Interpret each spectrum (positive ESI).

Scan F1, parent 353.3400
95.0854 48 C7H11+
97.1010 54 C7H13+
109.1010 89 C8H13+
111.1166 61 C8H15+
123.1166 80 C9H15+
125.1322 19 C9H17+
137.1321 49 C10H17+
149.1323 25 C11H17+
151.1479 59 C11H19+
165.1633 28 C12H21+
191.1789 30 C14H23+
335.2942 31
335.3283 29
353.3410 100 C23H45O2+ (precursor)
Annotation: Ion C23H45O2+, likely [M+H]+ of C23H44O2; structure open. Elutes at 1632 s.

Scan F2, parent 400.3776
311.2939 100 C20H39O2+ (C4H11NO lost)
400.3780 52 C24H50NO3+ (precursor)
Annotation: Ion formula C24H50NO3+; adduct and structure open. Elutes at 1611 s.

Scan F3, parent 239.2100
98.0963 5 C6H12N+
124.1118 7 C8H14N+
125.0958 5 C8H13O+
126.1274 2 C8H16N+
127.1307 2
138.1274 6 C9H16N+
139.1113 6 C9H15O+
164.1431 7 C11H18N+ (C3H9NO lost)
178.1586 3 C12H20N+ (C2H7NO lost)
182.1535 36 C11H20NO+ (C3H7N lost)
196.1691 12 C12H22NO+ (C2H5N lost)
221.2007 9 C14H25N2+ (H2O lost)
222.1846 14 C14H24NO+ (NH3 lost)
239.2112 100 C14H27N2O+ (precursor)
Annotation: Ion C14H27N2O+, likely [M+H]+ of C14H26N2O; structure open. Elutes at 1627 s.

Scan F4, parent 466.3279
123.1168 4
133.0858 4
140.1430 5 C9H18N+
155.0099 3
294.3150 100 C20H40N+
312.3255 44 C20H42NO+
392.2916 13 C20H43NO4P+ (C3H6O2 lost)
448.3174 20 C23H47NO5P+ (H2O lost)
466.3278 22 C23H49NO6P+ (precursor)
Annotation: Ion C23H49NO6P+, likely [M+H]+ of C23H48NO6P; structure open. Likely class: Glycerophospholipids. Elutes at 1657 s.

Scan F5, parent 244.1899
95.0854 11 C7H11+
97.1011 26 C7H13+
107.0854 13 C8H11+
111.0803 10 C7H11O+
121.1010 18 C9H13+
125.0959 7 C8H13O+
133.1010 7 C10H13+
163.1478 100 C12H19+ (CH7NO3 lost)
173.1320 7 C13H17+ (H9NO3 lost)
181.1584 94 C12H21O+ (CH5NO2 lost)
198.1849 15 C12H24NO+ (CH2O2 lost)
209.1531 20 C13H21O2+ (H2O + NH3 lost)
227.1638 31 C13H23O3+ (NH3 lost)
244.1913 12 C13H26NO3+ (precursor)
Annotation: Ion formula C13H26NO3+; adduct and structure open. Elutes at 1673 s.

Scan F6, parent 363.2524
95.0853 14 C7H11+
97.1012 9 C7H13+
109.1013 21 C8H13+
111.1170 9 C8H15+
121.1009 10 C9H13+
123.0807 8 C8H11O+
123.1168 20 C9H15+
135.1165 11 C10H15+
137.0962 14 C9H13O+
137.1317 7 C10H17+
149.0231 100 C8H5O3+
151.1481 7 C11H19+
305.2841 8
345.3134 8
Annotation: Ion C22H35O4+, likely [M+H]+ of C22H34O4; structure open. Elutes at 1661 s.

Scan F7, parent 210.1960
96.0809 4
98.0964 15 C6H12N+
113.1072 9 C6H13N2+ (C6H11N lost)
138.1275 28 C9H16N+ (C3H8N2 lost)
148.1119 7
149.1195 6
150.0912 4
150.1275 4 C10H16N+ (C2H8N2 lost)
151.1227 4
153.1384 100 C9H17N2+ (C3H7N lost)
164.1067 7
192.1377 6
193.1697 11 C12H21N2+ (NH3 lost)
210.1947 19 C12H24N3+ (precursor)
Annotation: Ion C12H24N3+, likely [M+H]+ of C12H23N3; structure open. Elutes at 1635 s.

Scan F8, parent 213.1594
96.0808 6 C6H10N+
98.0965 49 C6H12N+
112.1121 40 C7H14N+
113.1074 2
114.0913 4
138.1276 22 C9H16N+ (C2H5NO2 lost)
153.1386 100 C9H17N2+ (C2H4O2 lost)
154.1225 4
156.1019 3
196.1694 4
213.1594 83 C11H21N2O2+ (precursor)
Annotation: Ion C11H21N2O2+, likely [M+H]+ of C11H20N2O2; structure open. Elutes at 1663 s.

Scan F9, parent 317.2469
97.1011 5 C7H13+
135.0798 6 C9H11O+
149.0592 35 C9H9O2+
177.0906 5 C11H13O2+
187.1114 3 C13H15O+
189.1270 2 C13H17O+
191.1061 9 C12H15O2+
201.1267 5 C14H17O+
205.1219 3 C13H17O2+
215.1425 13 C15H19O+
219.1375 3 C14H19O2+ (C7H14 lost)
261.1842 2 C17H25O2+ (C4H8 lost)
299.2351 5 C21H31O+ (H2O lost)
317.2466 100 C21H33O2+ (precursor)
Annotation: Ion C21H33O2+, likely [M+H]+ of C21H32O2; structure open. Elutes at 1615 s.

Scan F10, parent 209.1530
93.0699 12 C7H9+
95.0855 42 C7H11+
97.0647 8 C6H9O+
107.0855 21 C8H11+
109.1011 14 C8H13+
121.1011 7 C9H13+ (C4H8O2 lost)
131.0853 11 C10H11+ (C3H10O2 lost)
135.0802 6 C9H11O+ (C4H10O lost)
147.1167 9 C11H15+ (C2H6O2 lost)
149.1324 22 C11H17+ (C2H4O2 lost)
163.1479 14 C12H19+ (CH2O2 lost)
173.1322 32 C13H17+ (2 H2O lost)
191.1428 25 C13H19O+ (H2O lost)
209.1531 100 C13H21O2+ (precursor)
Annotation: Ion formula C13H21O2+; adduct and structure open. Elutes at 1671 s.

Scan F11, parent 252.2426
98.0964 7 C6H12N+
113.1072 3
138.1275 11 C9H16N+
140.1431 100 C9H18N+
153.1384 50 C9H17N2+ (C6H13N lost)
155.1539 7 C9H19N2+ (C6H11N lost)
180.1743 14 C12H22N+ (C3H8N2 lost)
195.1852 20 C12H23N2+ (C3H7N lost)
210.1482 2
235.2163 2
252.2437 21 C15H30N3+ (precursor)
Annotation: Ion C15H30N3+, likely [M+H]+ of C15H29N3; structure open. Elutes at 1693 s.

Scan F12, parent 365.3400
95.0855 50 C7H11+
97.1011 19 C7H13+
107.0854 11 C8H11+
109.1011 73 C8H13+
111.1168 17 C8H15+
121.1009 17 C9H13+
123.1166 100 C9H15+
135.1166 14 C10H15+
137.1323 30 C10H17+
149.1324 15 C11H17+
151.1479 21 C11H19+
163.1479 11 C12H19+
165.1635 11 C12H21+
323.3302 13 C22H43O+ (C2H2O lost)
Annotation: Ion C24H45O2+, likely [M+H]+ of C24H44O2; structure open. Elutes at 1656 s.

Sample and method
Source: Homo sapiens
Acquired on: LTQ Orbitrap Velos
Preparation in this study: MPLEx chloroform/methanol extraction; lipid (organic) phase analysed by LC-MS/MS on LTQ Orbitrap Velos, positive mode, HSS T3 column.
Material: primary human airway epithelial cells
Extract: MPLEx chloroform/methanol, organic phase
Treatment: mock infection
Method: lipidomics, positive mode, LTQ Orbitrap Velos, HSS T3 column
Time: 48 h
Project: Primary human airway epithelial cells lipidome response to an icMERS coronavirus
